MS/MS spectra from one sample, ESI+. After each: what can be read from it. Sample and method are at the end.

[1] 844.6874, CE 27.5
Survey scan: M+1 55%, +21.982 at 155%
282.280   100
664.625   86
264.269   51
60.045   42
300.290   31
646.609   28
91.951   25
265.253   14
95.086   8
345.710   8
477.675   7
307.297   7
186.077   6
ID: Likely formula C48H93NO10 ([M+H]+, ion C48H94NO10+). Likely class: Sphingolipids. RT 835 s.
Peak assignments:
- m/z 664.625 C42H82NO4+
- m/z 300.290 C18H38NO2+
- m/z 282.280 C18H36NO+
- m/z 265.253 C18H33O+
- m/z 264.269 C18H34N+
- m/z 186.077 C8H12NO4+
- m/z 95.086 C7H11+
- m/z 60.045 C2H6NO+

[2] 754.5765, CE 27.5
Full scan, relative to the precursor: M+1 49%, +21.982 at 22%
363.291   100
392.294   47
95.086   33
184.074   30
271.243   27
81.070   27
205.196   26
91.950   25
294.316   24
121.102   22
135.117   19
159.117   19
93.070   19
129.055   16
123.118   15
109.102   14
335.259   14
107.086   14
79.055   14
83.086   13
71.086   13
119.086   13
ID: The ion is C43H81NO7P+. Likely class: Glycerophospholipids. RT 842 s.
Peak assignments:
- m/z 363.291 C23H39O3+
- m/z 335.259 C21H35O3+
- m/z 294.316 C20H40N+
- m/z 271.243 C20H31+
- m/z 205.196 C15H25+
- m/z 184.074 C5H15NO4P+
- m/z 159.117 C12H15+
- m/z 135.117 C10H15+
- m/z 129.055 C6H9O3+
- m/z 123.118 C9H15+
- m/z 121.102 C9H13+
- m/z 119.086 C9H11+
- m/z 109.102 C8H13+
- m/z 107.086 C8H11+
- m/z 95.086 C7H11+
- m/z 93.070 C7H9+
- m/z 83.086 C6H11+
- m/z 81.070 C6H9+
- m/z 79.055 C6H7+
- m/z 71.086 C5H11+

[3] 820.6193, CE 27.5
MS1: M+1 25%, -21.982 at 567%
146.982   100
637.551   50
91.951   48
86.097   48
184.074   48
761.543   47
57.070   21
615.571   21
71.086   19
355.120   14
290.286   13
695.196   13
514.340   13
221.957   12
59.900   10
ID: [M+Na]+ of PC O-38:3, C46H88NO7P. Another ion of the same compound would help confirm this. RT 848 s.
Peak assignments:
- m/z 761.543 C43H79NaO7P+ loss of C3H9N
- m/z 290.286 C20H36N+
- m/z 146.982 C2H5NaO4P+
- m/z 86.097 C5H12N+
- m/z 71.086 C5H11+
- m/z 57.070 C4H9+

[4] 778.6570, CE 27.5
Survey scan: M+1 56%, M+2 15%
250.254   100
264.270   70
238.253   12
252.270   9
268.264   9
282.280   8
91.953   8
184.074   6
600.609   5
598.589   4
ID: Likely formula C47H89NO8 ([M+H-H2O]+, ion C47H88NO7+). Likely class: Sphingolipids. RT 858 s.
Peak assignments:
- m/z 600.609 C41H78NO+
- m/z 282.280 C18H36NO+
- m/z 268.264 C17H34NO+
- m/z 264.270 C18H34N+
- m/z 252.270 C17H34N+
- m/z 250.254 C17H32N+
- m/z 238.253 C16H32N+

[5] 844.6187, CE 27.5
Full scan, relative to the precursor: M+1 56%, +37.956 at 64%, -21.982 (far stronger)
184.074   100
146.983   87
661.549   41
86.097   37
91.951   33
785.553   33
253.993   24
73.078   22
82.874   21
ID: The ion is C48H88NNaO7P+. Likely class: Glycerophospholipids. RT 861 s.
Peak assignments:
- m/z 785.553 C45H79NaO7P+ loss of C3H9N
- m/z 146.983 C2H5NaO4P+
- m/z 86.097 C5H12N+

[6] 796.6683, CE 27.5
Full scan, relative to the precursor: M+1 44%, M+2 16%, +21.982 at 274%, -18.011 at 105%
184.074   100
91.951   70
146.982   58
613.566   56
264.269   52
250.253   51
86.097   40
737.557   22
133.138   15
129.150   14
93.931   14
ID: hexosylceramide; HexCer 41:2;O2; C47H89NO8; [M+H]+. RT 863 s.
Peak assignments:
- m/z 264.269 C18H34N+
- m/z 250.253 C17H32N+

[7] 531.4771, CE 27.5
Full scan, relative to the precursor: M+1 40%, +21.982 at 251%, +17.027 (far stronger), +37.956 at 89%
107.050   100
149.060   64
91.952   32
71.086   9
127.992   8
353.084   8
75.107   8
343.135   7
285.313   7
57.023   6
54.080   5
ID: The ion is C35H63O3+. Another ion of the same compound would help confirm this. RT 870 s.
Peak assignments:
- m/z 149.060 C9H9O2+
- m/z 107.050 C7H7O+
- m/z 71.086 C5H11+

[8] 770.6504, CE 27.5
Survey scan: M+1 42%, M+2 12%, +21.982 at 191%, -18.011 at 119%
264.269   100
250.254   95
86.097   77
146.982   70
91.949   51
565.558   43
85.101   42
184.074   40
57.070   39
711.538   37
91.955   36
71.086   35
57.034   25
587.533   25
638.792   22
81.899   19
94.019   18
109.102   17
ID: [M+H]+ of HexCer 39:1;O2, C45H87NO8 (rule-based lipid annotation). RT 871 s.
Peak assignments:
- m/z 565.558 C37H73O3+
- m/z 264.269 C18H34N+
- m/z 250.254 C17H32N+
- m/z 109.102 C8H13+
- m/z 85.101 C6H13+
- m/z 71.086 C5H11+
- m/z 57.070 C4H9+
- m/z 57.034 C3H5O+

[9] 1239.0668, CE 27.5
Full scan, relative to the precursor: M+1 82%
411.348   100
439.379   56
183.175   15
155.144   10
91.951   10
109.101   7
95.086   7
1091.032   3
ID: Tentative composition C74H144NO12+. RT 883 s.
Peak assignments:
- m/z 439.379 C27H51O4+
- m/z 411.348 C25H47O4+
- m/z 183.175 C12H23O+
- m/z 155.144 C10H19O+
- m/z 109.101 C8H13+
- m/z 95.086 C7H11+

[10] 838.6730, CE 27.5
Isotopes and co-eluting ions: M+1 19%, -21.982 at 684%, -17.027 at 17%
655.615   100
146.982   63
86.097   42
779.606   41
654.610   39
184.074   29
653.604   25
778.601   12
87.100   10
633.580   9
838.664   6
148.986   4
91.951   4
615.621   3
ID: The ion is C46H94N3NaO6P+. Another ion of the same compound would help confirm this. RT 886 s.
Peak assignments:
- m/z 779.606 C43H85N2NaO6P+ loss of C3H9N
- m/z 146.982 C2H5NaO4P+
- m/z 86.097 C5H12N+

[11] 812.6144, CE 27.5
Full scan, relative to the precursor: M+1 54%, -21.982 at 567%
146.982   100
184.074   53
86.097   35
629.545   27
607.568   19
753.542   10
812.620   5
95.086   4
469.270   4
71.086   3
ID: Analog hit: PC 34:1 | [M+Na]+ | delta +30.0470 | +C2H6. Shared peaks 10, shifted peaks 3. Likely C44H88NO8P, observed as [M+Na]+. The scaffold is a hypothesis. RT 900 s.
Peak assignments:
- m/z 812.620 precursor
- m/z 753.542 C41H79NaO8P+ loss of C3H9N
- m/z 146.982 C2H5NaO4P+
- m/z 95.086 C7H11+
- m/z 86.097 C5H12N+
- m/z 71.086 C5H11+

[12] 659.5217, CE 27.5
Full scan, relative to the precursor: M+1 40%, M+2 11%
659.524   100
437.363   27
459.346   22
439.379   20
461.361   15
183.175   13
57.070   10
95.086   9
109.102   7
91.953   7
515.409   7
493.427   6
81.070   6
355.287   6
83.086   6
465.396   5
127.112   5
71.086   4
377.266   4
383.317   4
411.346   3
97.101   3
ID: Likely formula C39H72O6 ([M+Na]+, ion C39H72NaO6+). Likely class: Glycerolipids. RT 900 s.
Peak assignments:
- m/z 659.524 precursor
- m/z 515.409 C31H56NaO4+
- m/z 459.346 C27H48NaO4+
- m/z 377.266 C21H38NaO4+
- m/z 355.287 C21H39O4+
- m/z 183.175 C12H23O+
- m/z 127.112 C8H15O+
- m/z 109.102 C8H13+
- m/z 97.101 C7H13+
- m/z 95.086 C7H11+
- m/z 83.086 C6H11+
- m/z 81.070 C6H9+
- m/z 71.086 C5H11+
- m/z 57.070 C4H9+

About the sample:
Source: Mus musculus
Mass spectrometer: Thermo Q Exactive Orbitrap
Medium: linoleic acid-enriched diet
Material: blood plasma
Treatment: vehicle
Run details: chromatography: Reversed phase; Thermo Acclaim C30 (150 x 2.1mm,3um)
Dataset: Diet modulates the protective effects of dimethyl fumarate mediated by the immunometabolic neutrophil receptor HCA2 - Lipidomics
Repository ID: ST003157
